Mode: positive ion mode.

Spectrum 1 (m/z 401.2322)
57.0704 (100, C4H9+), 165.0550 (5, C9H9O3+), 193.0863 (4), 211.0760 (3), 217.0860 (4), 231.1017 (3), 243.1019 (9, C15H15O3+), 261.1125 (9, C15H17O4+), 271.0966 (8, C16H15O4+), 271.1690 (5, C18H23O2+), 289.1072 (5, C16H17O5+), 299.1641 (15, C19H23O3+), 317.1749 (17, C19H25O4+), 327.1593 (11, C20H23O4+), 345.1704 (4), 355.2278 (5, C23H31O3+), 383.2216 (4, C24H31O4+), 401.2310 (21, precursor)
Best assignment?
The ion is C24H33O5+. Eluted at 4.7 min.

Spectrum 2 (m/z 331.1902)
57.0704 (15, C4H9+), 67.0545 (8, C5H7+), 91.0543 (8, C7H7+), 114.9616 (6), 119.0858 (10, C9H11+), 191.0704 (2), 240.2676 (2), 247.1322 (6, C15H19O3+), 271.1696 (8, C18H23O2+), 275.1286 (2), 285.1835 (4), 287.1636 (5, C18H23O3+), 303.1951 (100, C19H27O3+), 304.1987 (13), 314.2113 (5), 331.1867 (23)
What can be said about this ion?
The ion is C20H27O4+. Eluted at 4.6 min.

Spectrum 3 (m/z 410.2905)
57.0704 (100, C4H9+), 58.0737 (2), 89.0598 (9), 133.0861 (6), 235.1331 (11, C14H19O3+), 239.1489 (4), 291.1952 (19, C18H27O3+), 319.1905 (6), 375.2536 (15, C23H35O4+)
Which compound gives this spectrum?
C23H40NO5+; most likely C23H36O5 as [M+NH4]+. No structure assigned. Eluted at 4.6 min.

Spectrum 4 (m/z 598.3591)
57.0704 (100, C4H9+), 175.1118 (3), 183.1381 (6, C11H19O2+), 203.1068 (3), 221.1176 (10, C13H17O3+), 233.1177 (4, C14H17O3+), 249.0750 (4), 249.1113 (8, C14H17O4+), 277.1783 (3), 289.1796 (3), 305.1745 (13, C18H25O4+), 317.1747 (5, C19H25O4+), 319.1898 (7, C19H27O4+), 401.2322 (4), 447.3467 (3), 503.3026 (3), 521.3112 (26, C29H45O8+), 522.3146 (4)
Which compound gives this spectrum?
C31H52NO10+; most likely C31H48O10 as [M+NH4]+. No structure assigned. Eluted at 4.6 min.

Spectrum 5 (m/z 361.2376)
57.0704 (24, C4H9+), 109.0650 (4), 111.0805 (3), 113.0598 (4, C6H9O2+), 139.0755 (4), 203.1068 (3), 231.1019 (2), 233.1537 (18, C15H21O2+), 243.1744 (2), 287.1642 (5, C18H23O3+), 299.2361 (5, C21H31O+), 305.1741 (5, C18H25O4+), 315.2312 (4), 343.2274 (100, C22H31O3+), 344.2308 (12), 361.2387 (3, precursor)
Which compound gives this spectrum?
The ion is C22H33O4+. Eluted at 4.6 min.

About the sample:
Source given for the study: environmental samples
Mass spectrometer: Q Exactive
Preparation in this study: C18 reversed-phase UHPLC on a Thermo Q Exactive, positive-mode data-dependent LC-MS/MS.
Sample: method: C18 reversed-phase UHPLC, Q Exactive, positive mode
Dataset: EMP 500 Metabolomics
